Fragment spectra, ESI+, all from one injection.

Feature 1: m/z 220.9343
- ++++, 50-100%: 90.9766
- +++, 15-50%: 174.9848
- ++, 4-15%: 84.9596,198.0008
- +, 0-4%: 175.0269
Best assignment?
No annotation. RT = 6.1 min

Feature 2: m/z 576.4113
- ++++, 50-100%: 89.0597 [C4H9O2+],133.0858 [C6H13O3+]
- +++, 15-50%: 57.0704 [C4H9+],121.0647 [C8H9O+],165.0912 [C10H13O2+],277.2163 [C18H29O2+]
- ++, 4-15%: 87.0444 [C4H7O2+],102.0915,147.0803 [C10H11O+],177.1126 [C8H17O4+],233.1906 [C16H25O+],323.0235
What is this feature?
Composition C30H58NO9+; not identified further. (p = 1.00). RT = 6.3 min

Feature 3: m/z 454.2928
- ++++, 50-100%: 313.2725 [C19H37O3+]
- +++, 15-50%: 62.0605 [C2H8NO+]
- ++, 4-15%: 57.0704 [C4H9+],71.0859 [C5H11+],95.0856 [C7H11+],155.0107 [C3H8O5P+],171.1387 [C10H19O2+],199.1690 [C12H23O2+],314.2760,413.2661 [C19H42O7P+ loss of C2H3N]
- +, 0-4%: 58.0865,81.0700,86.0963,282.9033,436.4988
What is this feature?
Fragments are those of a lysophosphatidylethanolamine. Mass fits LPE 16:0, C21H44NO7P, as [M+H]+. Branching and the place of the chain on the backbone are not determined. RT = 6.1 min

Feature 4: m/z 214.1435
- ++++, 50-100%: 214.1435 [C11H20NO3+ precursor]
- +++, 15-50%: 84.9598,126.0551 [C6H8NO2+ loss of C5H12O],176.9379,196.1332 [C11H18NO2+ loss of H2O]
- ++, 4-15%: 72.0810 [C4H10N+],86.0601 [C4H8NO+],86.0966 [C5H12N+],88.0757 [C4H10NO+],95.0493 [C6H7O+],98.0601 [C5H8NO+],98.0969 [C6H12N+],111.0441 [C6H7O2+],126.0912 [C7H12NO+ loss of C4H8O2],140.1068 [C8H14NO+ loss of C3H6O2],158.9277,168.0658,168.1020 [C9H14NO2+ loss of C2H6O],184.2057,196.0967,197.1283,204.9337
What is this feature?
Composition C11H20NO3+; not identified further. (p = 0.99). RT = 7.1 min

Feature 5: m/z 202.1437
- ++++, 50-100%: 184.1333 [C10H18NO2+ loss of H2O]
- +++, 15-50%: 156.1748,202.1444 [C10H20NO3+ precursor]
- ++, 4-15%: 84.0810 [C5H10N+],84.9599,86.0965 [C5H12N+],102.9701,129.1386,156.1383 [C9H18NO+ loss of CH2O2],160.0759,162.0072,167.9670,185.1366
- +, 0-4%: 95.0490,110.0963,112.1120,176.9716,184.0975
What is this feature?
Composition C10H20NO3+; not identified further. (p = 0.99). RT = 5.5 min

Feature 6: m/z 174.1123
- ++++, 50-100%: 84.9598,86.0965 [C5H12N+ loss of C3H4O3],128.1070 [C7H14NO+ loss of CH2O2]
- +++, 15-50%: 72.0811 [C4H10N+],87.0442 [C4H7O2+ loss of C4H9NO],92.9496,100.0756 [C5H10NO+ loss of C3H6O2],113.9638,114.0913 [C6H12NO+ loss of C2H4O2],122.0192,128.1435,131.1178,132.1021 [C6H14NO2+ loss of C2H2O],141.9589,150.0141,156.1018 [C8H14NO2+ loss of H2O],159.9691,174.1127 [C8H16NO3+ precursor]
- ++, 4-15%: 56.9652,114.0553 [C5H8NO2+ loss of C3H8O],131.9743,132.9025
What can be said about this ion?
Ion C8H16NO3+, likely [M+H]+ of C8H15NO3; structure open. (p = 0.98). RT = 6.7 min.
Ranked candidates for C8H15NO3 [M+H]+: 0.15 N-acetyl-l-leucine, CC(=O)NC(CC(C)C)C(=O)O; 0.04 N-acetyl-d-norleucine, CCCCC(NC(C)=O)C(=O)O; 0.81 not listed

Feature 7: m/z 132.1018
- ++++, 50-100%: 86.0965 [C5H12N+ loss of CH2O2]
- +++, 15-50%: 88.0231
- ++, 4-15%: 56.9652,69.0702 [C5H9+ loss of CH5NO2],88.0043,89.0019,97.0095,97.0284
- +, 0-4%: 60.0448,79.0180,87.0996,98.0072,115.9640,132.1019 [C6H14NO2+ precursor]
Which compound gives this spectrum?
Ion C6H14NO2+, likely [M+H]+ of C6H13NO2; structure open. Likely class: Carboxylic acids and derivatives. (p = 0.98). RT = 6.8 min.
Ranked candidates for C6H13NO2 [M+H]+: 0.50 Leucine, CC(C)CC(N)C(=O)O; 0.08 Isoleucine, CCC(C)C(N)C(=O)O; 0.03 Norleucine, CCCCC(N)C(=O)O; 0.39 not listed

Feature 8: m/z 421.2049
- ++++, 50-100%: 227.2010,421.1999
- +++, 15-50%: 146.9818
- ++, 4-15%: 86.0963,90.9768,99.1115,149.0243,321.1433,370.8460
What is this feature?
Unassigned. RT = 6.4 min

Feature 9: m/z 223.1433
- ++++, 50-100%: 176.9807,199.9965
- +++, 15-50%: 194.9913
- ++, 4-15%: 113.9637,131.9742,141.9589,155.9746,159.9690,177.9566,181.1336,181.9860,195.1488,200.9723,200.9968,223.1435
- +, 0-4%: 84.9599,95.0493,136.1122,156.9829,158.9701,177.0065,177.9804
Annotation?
Not annotated. RT = 5.3 min

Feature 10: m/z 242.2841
- ++++, 50-100%: 242.2842 [C16H36N+ precursor]
- +++, 15-50%: 57.0704 [C4H9+],71.0858 [C5H11+],85.1013 [C6H13+]
- +, 0-4%: 106.9508,196.1331
Best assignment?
Composition C16H36N+; not identified further. (p = 1.00). RT = 7.1 min

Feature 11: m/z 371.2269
- ++++, 50-100%: 89.0597 [C4H9O2+ (piece *CCOCCO)],133.0858 [C6H13O3+ (piece *CCOCCOCCO)]
- ++, 4-15%: 73.0283 [C3H5O2+],81.0701 [C6H9+],87.0440 [C4H7O2+],95.0856 [C7H11+],177.1117 [C8H17O4+ (piece *CCOCCOCCOCCO)]
- +, 0-4%: 109.1010,327.2020
Annotation?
C16H34O9, seen as [M+H]+; assigned to Octaethylene glycol, OCCOCCOCCOCCOCCOCCOCCOCCO. Likely class: Organooxygen compounds. (p = 0.91). RT = 5.1 min.
Ranked candidates for C16H34O9 [M+H]+: 0.91 Octaethylene glycol, OCCOCCOCCOCCOCCOCCOCCOCCO; 0.09 not listed

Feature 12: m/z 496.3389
- ++++, 50-100%: 104.1069 [C5H14NO+],184.0734 [C5H15NO4P+]
- +++, 15-50%: 86.0964 [C5H12N+]
- ++, 4-15%: 496.3415 [C24H51NO7P+ precursor]
- +, 0-4%: 60.0812,124.9995,155.0105,478.3326
Annotation?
lysophosphatidylcholine; LPC 16:0; C24H50NO7P; [M+H]+. The spectrum gives chain length, not branching or attachment site. RT = 6.2 min

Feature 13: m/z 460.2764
- ++++, 50-100%: 89.0597 [C4H9O2+]
- +++, 15-50%: 73.0286 [C3H5O2+],133.0857 [C6H13O3+]
- ++, 4-15%: 87.0442 [C4H7O2+],177.1118 [C8H17O4+],201.2555,284.3396,415.2530 [C18H39O10+ loss of CH3NO]
- +, 0-4%: 59.8875
Best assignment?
Ion C19H42NO11+, likely [M+NH4]+ of C19H38O11; structure open. Likely class: Carboxylic acids and derivatives. (p = 0.96). RT = 6.0 min.
Ranked candidates for C19H38O11 [M+NH4]+: 0.21 O=COCCOCCOCCOCCOCCOCCOCCOCCOCCO (in silico); 0.79 not listed

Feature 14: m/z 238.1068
- ++++, 50-100%: 89.0597 [C4H9O2+]
- +++, 15-50%: 133.0856 [C6H13O3+]
- ++, 4-15%: 95.0490 [C6H7O+],105.0333 [C7H5O+],176.0703 [C10H10NO2+ loss of C2H6O2],195.1486,209.1645,210.1129 [C11H16NO3+ loss of CO],216.0110,220.0973 [C12H14NO3+ loss of H2O],238.1066 [C12H16NO4+ precursor]
- +, 0-4%: 84.9594,90.9764,110.0599,146.0965,174.0912,192.1017,198.0008,202.0865,210.1686,213.9226,214.9831
Which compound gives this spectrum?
Composition C12H16NO4+; not identified further. (p = 1.00). RT = 5.7 min

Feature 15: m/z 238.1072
- ++++, 50-100%: 89.0597 [C4H9O2+]
- +++, 15-50%: 133.0858 [C6H13O3+]
- ++, 4-15%: 90.9765,192.9111,195.1495,202.0860 [C12H12NO2+ loss of 2 H2O],209.1649,220.0969 [C12H14NO3+ loss of H2O],238.1062 [C12H16NO4+ precursor]
- +, 0-4%: 81.0337,95.0491,112.0757,128.1073,151.0960,174.0915,176.0701,177.1118,178.0504,190.0867,192.1015,210.9210,214.9841
What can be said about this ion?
Composition C12H16NO4+; not identified further. (p = 1.00). RT = 7.0 min

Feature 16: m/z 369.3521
- ++++, 50-100%: 95.0854 [C7H11+],109.1012 [C8H13+],135.1167 [C10H15+],147.1170 [C11H15+],161.1326 [C12H17+],369.3512 [C27H45+ precursor]
- +++, 15-50%: 81.0700 [C6H9+],83.0855 [C6H11+],87.0441,121.1010 [C9H13+],123.1164 [C9H15+],133.1010 [C10H13+],149.1331 [C11H17+],175.1483 [C13H19+]
- ++, 4-15%: 69.0703 [C5H9+],97.1012 [C7H13+],107.0855 [C8H11+],111.1168 [C8H15+],119.0856 [C9H11+],215.1794 [C16H23+],250.9392,259.2418 [C19H31+]
Which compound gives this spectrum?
Composition C27H45+; not identified further. Likely class: Steroids and steroid derivatives. (p = 1.00). RT = 6.5 min

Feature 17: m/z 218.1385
- ++++, 50-100%: 200.1278 [C10H18NO3+ loss of H2O]
- ++, 4-15%: 70.0654 [C4H8N+],72.0810 [C4H10N+],95.0493 [C6H7O+],172.9529,200.0713,200.1651,201.1316,218.1384 [C10H20NO4+ precursor]
- +, 0-4%: 80.1142,80.8743,81.0336,82.9449,84.0810,87.0442,172.0754,176.0695,200.9251
Annotation?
Composition C10H20NO4+; not identified further. (p = 1.00). RT = 7.1 min

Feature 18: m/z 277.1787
- ++++, 50-100%: 57.0703 [C4H9+],147.0440 [C9H7O2+],165.0545 [C9H9O3+],213.9226
- +++, 15-50%: 203.1061 [C13H15O2+ loss of C4H10O],221.1167 [C13H17O3+ loss of C4H8],231.9332,234.2216
- ++, 4-15%: 55.9349,71.0856 [C5H11+],84.9596,183.9121,203.9381,232.9292,235.9510,236.9186,236.9394,248.9389
- +, 0-4%: 160.9731,169.9329,230.9298,241.0022
What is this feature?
Ion C17H25O3+, likely [M+H]+ of C17H24O3; structure open. (p = 0.96). RT = 5.9 min.
Ranked candidates for C17H24O3 [M+H]+: 0.47 3,5-Di-tert-butyl-4-hydroxycinnamic acid, (E)-, CC(C)(C)c1cc(C=CC(=O)O)cc(C(C)(C)C)c1O; 0.53 not listed

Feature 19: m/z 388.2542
- ++++, 50-100%: 89.0597 [C4H9O2+ (piece *CCOCCO)],133.0859 [C6H13O3+ (piece *CCOCCOCCO)]
- +++, 15-50%: 177.1118 [C8H17O4+ (piece *CCOCCOCCOCCO)]
- ++, 4-15%: 371.2282 [C16H35O9+ loss of NH3]
- +, 0-4%: 283.1763
Which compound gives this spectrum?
C16H34O9, seen as [M+NH4]+; assigned to Octaethylene glycol, OCCOCCOCCOCCOCCOCCOCCOCCO. Likely class: Organooxygen compounds. (p = 0.90). RT = 6.7 min.
Ranked candidates for C16H34O9 [M+NH4]+: 0.90 Octaethylene glycol, OCCOCCOCCOCCOCCOCCOCCOCCO; 0.10 not listed

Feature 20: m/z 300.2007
- ++++, 50-100%: 89.0597 [C4H9O2+ (piece *CCOCCO)],133.0859 [C6H13O3+ (piece *CCOCCOCCO)]
- +++, 15-50%: 177.1120,283.1749 [C12H27O7+ loss of NH3]
- ++, 4-15%: 204.9331,236.9211,254.9308,276.9558
- +, 0-4%: 58.0655,81.0700,95.0855,176.9382,186.9225,195.1229,208.9262,222.9437,248.9397,294.9639
Best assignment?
C12H26O7, seen as [M+NH4]+; assigned to Hexaethylene glycol, OCCOCCOCCOCCOCCOCCO. Likely class: Organooxygen compounds. (p = 0.91). RT = 6.0 min.
Ranked candidates for C12H26O7 [M+NH4]+: 0.91 Hexaethylene glycol, OCCOCCOCCOCCOCCOCCO; 0.09 not listed

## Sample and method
Acquired on: Q Exactive
Study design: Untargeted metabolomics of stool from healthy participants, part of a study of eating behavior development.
Run type: blank
Method: C18 RP-UHPLC, Q Exactive, positive mode
Dataset: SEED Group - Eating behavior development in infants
